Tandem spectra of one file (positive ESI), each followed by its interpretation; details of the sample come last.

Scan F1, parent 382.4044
tall (25-100%): 382.4039 [C25H52NO+ precursor]. medium (5-25%): 58.0660 [C3H8N+],74.0607 [C3H8NO+]. short (0-5%): 57.0706 [C4H9+],70.0658 [C4H8N+],71.0861 [C5H11+],81.0702 [C6H9+],98.9359,100.0760 [C5H10NO+],219.9511,338.3770,352.3918.
Result: Composition C25H52NO+; not identified further. Observed at 922 s.

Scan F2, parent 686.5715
tall (25-100%): 67.0550 [C5H7+],69.0706 [C5H9+],73.0475,79.0548 [C6H7+],81.0704 [C6H9+],83.0863 [C6H11+],93.0702 [C7H9+],95.0859 [C7H11+],109.1015 [C8H13+],121.1012 [C9H13+],131.0854 [C10H11+],145.1013 [C11H13+],339.2894 [C21H39O3+],387.2900 [C25H39O3+].
Result: Level 3: DG 18:1_22:5 | C43H72O5 | [M+NH4]+. Observed at 923 s.

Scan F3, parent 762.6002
tall (25-100%): 184.0732 [C5H15NO4P+]. medium (5-25%): 86.0970 [C5H12N+],124.9998 [C2H6O4P+],185.0767,186.0777. short (0-5%): 60.0816,87.1002,762.5990 [C42H85NO8P+ precursor].
Result: phosphatidylcholine; PC 34:0; C42H84NO8P; [M+H]+. Only the total of carbons and double bonds is known. Observed at 923 s.

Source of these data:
Organism or sample type: Homo sapiens
Mass spectrometer: Q-Exactive MS
Study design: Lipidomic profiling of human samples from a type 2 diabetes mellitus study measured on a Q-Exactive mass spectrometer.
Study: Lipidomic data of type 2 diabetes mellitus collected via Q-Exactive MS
